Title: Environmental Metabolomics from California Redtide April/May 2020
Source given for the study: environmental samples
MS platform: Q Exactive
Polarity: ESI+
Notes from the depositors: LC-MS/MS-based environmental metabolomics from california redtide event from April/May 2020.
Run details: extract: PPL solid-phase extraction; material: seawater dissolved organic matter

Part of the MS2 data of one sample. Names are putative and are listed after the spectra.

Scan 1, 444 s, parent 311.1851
123.081 100
97.065 61 C6H9O+
109.102 50 C8H13+
95.086 48 C7H11+
121.101 47
107.086 46 C8H11+
137.096 41
109.065 36 C7H9O+
111.081 32 C7H11O+
293.175 32 C17H25O4+ loss of H2O
119.086 31 C9H11+
115.076 30 C6H11O2+
99.045 29 C5H7O2+
275.164 29 C17H23O3+ loss of 2 H2O
139.075 29 C8H11O2+
133.101 27
113.060 26 C6H9O2+
149.096 25
Scan 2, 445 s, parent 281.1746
123.081 100
281.174 69 C16H25O4+ (precursor)
263.165 58 C16H23O3+ loss of H2O
107.086 57 C8H11+
245.154 51 C16H21O2+ loss of 2 H2O
121.101 50
109.065 50 C7H9O+
95.086 48 C7H11+
203.143 46 C14H19O+ loss of C2H6O3
109.102 45 C8H13+
119.086 40 C9H11+
221.153 39
193.122 38 C12H17O2+ loss of C4H8O2
97.065 37 C6H9O+
133.101 35
163.112 35 C11H15O+
137.096 35
159.117 34 C12H15+
Scan 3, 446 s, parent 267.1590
123.081 100
109.065 63 C7H9O+
169.086 52
95.086 49 C7H11+
249.149 48 C15H21O3+ loss of H2O
231.138 48 C15H19O2+ loss of 2 H2O
121.101 48
267.159 46 C15H23O4+ (precursor)
139.075 39
107.086 38 C8H11+
133.101 38
109.101 38 C8H13+
189.127 33 C13H17O+ loss of C2H6O3
119.086 33 C9H11+
113.060 32 C6H9O2+
97.065 32 C6H9O+
137.096 31
203.143 29 C14H19O+ loss of CH2O2 + H2O
Scan 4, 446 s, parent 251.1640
123.081 100
251.164 84 C15H23O3+ (precursor)
233.154 60 C15H21O2+ loss of H2O
173.133 46 C13H17+ loss of C2H6O3
135.081 46
191.107 44 C12H15O2+ loss of C3H8O
121.101 44
191.143 42 C13H19O+ loss of C2H4O2
95.086 42 C7H11+
107.086 41 C8H11+
145.101 37 C11H13+
133.101 37
109.102 37 C8H13+
163.112 33 C11H15O+ loss of C4H8O2
175.112 32 C12H15O+ loss of C3H8O2
119.086 32 C9H11+
205.122 32 C13H17O2+ loss of C2H6O
159.117 31 C12H15+ loss of C3H8O3
Scan 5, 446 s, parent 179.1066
179.107 100 C11H15O2+ (precursor)
151.112 72 C10H15O+ loss of CO
137.096 69
133.101 59
121.101 40
161.096 33 C11H13O+ loss of H2O
119.086 26 C9H11+ loss of C2H4O2
105.070 23 C8H9+ loss of C3H6O2
109.102 22 C8H13+ loss of C3H2O2
95.086 18 C7H11+ loss of C4H4O2
107.086 18 C8H11+ loss of C3H4O2
81.071 15 C6H9+ loss of C5H6O2
109.065 15 C7H9O+ loss of C4H6O
93.070 15 C7H9+ loss of C4H6O2
121.065 14 C8H9O+ loss of C3H6O
161.133 14
123.117 13 C9H15+ loss of C2O2
123.081 12
Scan 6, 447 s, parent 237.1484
123.081 100
237.148 60 C14H21O3+ (precursor)
123.044 56 C7H7O2+
159.117 47 C12H15+ loss of C2H6O3
133.101 45
177.127 43 C12H17O+ loss of C2H4O2
121.101 39
179.107 37 C11H15O2+ loss of C3H6O
137.096 36
219.138 35 C14H19O2+ loss of H2O
195.138 34
95.086 31 C7H11+
119.086 30 C9H11+
109.101 30 C8H13+
107.086 28 C8H11+
173.132 27 C13H17+ loss of CH2O2 + H2O
135.117 24 C10H15+
161.096 23 C11H13O+ loss of C3H8O2
Scan 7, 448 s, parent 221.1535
163.112 100 C11H15O+ loss of C3H6O
145.101 58 C11H13+ loss of C3H8O2
123.081 16
121.101 15
105.070 8 C8H9+
221.153 6 C14H21O2+ (precursor)
161.132 6 C12H17+ loss of C2H4O2
95.050 5 C6H7O+
107.086 4
119.086 4
203.143 3
Scan 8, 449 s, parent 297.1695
123.081 100
109.101 72 C8H13+
97.065 71 C6H9O+
95.086 44 C7H11+
137.096 42
121.101 39
99.044 36 C5H7O2+
107.086 32 C8H11+
125.060 28 C7H9O2+
111.081 27 C7H11O+
119.086 26 C9H11+
109.065 26 C7H9O+
139.075 25 C8H11O2+
159.117 24 C12H15+
279.196 23
81.070 22 C6H9+
93.070 22 C7H9+
219.138 21 C14H19O2+ loss of C2H6O3

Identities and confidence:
1 (311.1851): The ion is C17H27O5+.
2 (281.1746): The ion is C16H25O4+.
3 (267.1590): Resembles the [M+H]+ spectrum of Burrodin (C=C1C(=O)OC2CC(C)C3C(O)CC(=O)C3(C)CC12, m/z 265.1434); the precursor differs by +H2. Ion C15H23O4+, neutral C15H22O4. The formula is firmer than the structure.
4 (251.1640): The ion is C15H23O3+.
5 (179.1066): The ion is C11H15O2+.
6 (237.1484): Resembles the [M+H-H2O]+ spectrum of Walleminone (C=C1CC(O)C(O)C(C)C(=O)CC2C1CC2(C)C, m/z 235.1693); the precursor differs by +O -CH2. That gives C14H21O3+. The link is tentative.
7 (221.1535): The ion is C14H21O2+.
8 (297.1695): The ion is C16H25O5+.
